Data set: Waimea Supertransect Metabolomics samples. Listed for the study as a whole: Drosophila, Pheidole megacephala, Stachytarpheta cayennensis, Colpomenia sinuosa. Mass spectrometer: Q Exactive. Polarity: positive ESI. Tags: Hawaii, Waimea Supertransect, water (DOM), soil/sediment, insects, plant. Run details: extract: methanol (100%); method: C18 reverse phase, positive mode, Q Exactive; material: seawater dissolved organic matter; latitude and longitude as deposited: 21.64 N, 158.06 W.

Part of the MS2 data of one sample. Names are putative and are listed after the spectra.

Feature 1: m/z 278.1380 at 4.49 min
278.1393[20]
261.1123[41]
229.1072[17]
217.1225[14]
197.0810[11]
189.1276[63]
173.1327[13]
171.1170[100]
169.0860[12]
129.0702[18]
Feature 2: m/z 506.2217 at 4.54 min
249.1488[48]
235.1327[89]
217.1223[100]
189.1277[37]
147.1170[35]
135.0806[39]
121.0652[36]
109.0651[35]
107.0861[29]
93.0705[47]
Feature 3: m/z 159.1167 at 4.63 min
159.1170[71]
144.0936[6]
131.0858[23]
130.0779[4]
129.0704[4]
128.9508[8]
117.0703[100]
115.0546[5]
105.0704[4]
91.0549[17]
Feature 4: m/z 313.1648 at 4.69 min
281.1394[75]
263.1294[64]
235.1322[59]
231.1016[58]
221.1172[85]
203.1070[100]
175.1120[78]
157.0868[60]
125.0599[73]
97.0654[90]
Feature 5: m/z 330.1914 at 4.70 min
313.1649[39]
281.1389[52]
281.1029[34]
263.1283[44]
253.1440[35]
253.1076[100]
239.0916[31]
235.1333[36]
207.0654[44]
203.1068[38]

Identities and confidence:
1 (278.1380): C15H20NO4+; most likely C15H16O4 as [M+NH4]+. No structure assigned.
Annotated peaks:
  m/z 129.0702 C10H9+
  m/z 169.0860 C9H13O3+
  m/z 171.1170 C13H15+
  m/z 173.1327 C13H17+
  m/z 189.1276 C13H17O+ (loss of C2H3NO3)
  m/z 197.0810 C10H13O4+ (loss of C5H7N)
  m/z 217.1225 C14H17O2+ (loss of CH3NO2)
  m/z 261.1123 C15H17O4+ (loss of NH3)
  m/z 278.1393 C15H20NO4+ (precursor)
2 (506.2217): C22H36NO12+; most likely C22H32O12 as [M+NH4]+. No structure assigned.
Annotated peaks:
  m/z 93.0705 C7H9+
  m/z 107.0861 C8H11+
  m/z 109.0651 C7H9O+
  m/z 121.0652 C8H9O+
  m/z 135.0806 C9H11O+
  m/z 147.1170 C11H15+
  m/z 189.1277 C13H17O+
  m/z 217.1223 C14H17O2+
  m/z 235.1327 C14H19O3+
  m/z 249.1488 C15H21O3+
3 (159.1167): Composition C12H15+; not identified further.
Annotated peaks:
  m/z 91.0549 C7H7+ (loss of C5H8)
  m/z 105.0704 C8H9+ (loss of C4H6)
  m/z 115.0546 C9H7+ (loss of C3H8)
  m/z 117.0703 C9H9+ (loss of C3H6)
  m/z 129.0704 C10H9+ (loss of C2H6)
  m/z 131.0858 C10H11+ (loss of C2H4)
  m/z 159.1170 C12H15+ (precursor)
4 (313.1648): Composition C16H25O6+; not identified further.
Annotated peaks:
  m/z 97.0654 C6H9O+
  m/z 125.0599 C7H9O2+
  m/z 157.0868 C8H13O3+
  m/z 175.1120 C12H15O+
  m/z 203.1070 C13H15O2+
  m/z 221.1172 C13H17O3+ (loss of C3H8O3)
  m/z 231.1016 C14H15O3+ (loss of C2H10O3)
  m/z 263.1294 C15H19O4+ (loss of CH6O2)
  m/z 281.1394 C15H21O5+ (loss of CH4O)
5 (330.1914): C16H28NO6+; most likely C16H24O6 as [M+NH4]+. No structure assigned.
Annotated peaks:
  m/z 203.1068 C13H15O2+
  m/z 235.1333 C14H19O3+ (loss of C2H9NO3)
  m/z 253.1076 C13H17O5+ (loss of C3H11NO)
  m/z 253.1440 C14H21O4+ (loss of C2H7NO2)
  m/z 263.1283 C15H19O4+ (loss of CH9NO2)
  m/z 281.1389 C15H21O5+ (loss of CH7NO)
  m/z 313.1649 C16H25O6+ (loss of NH3)
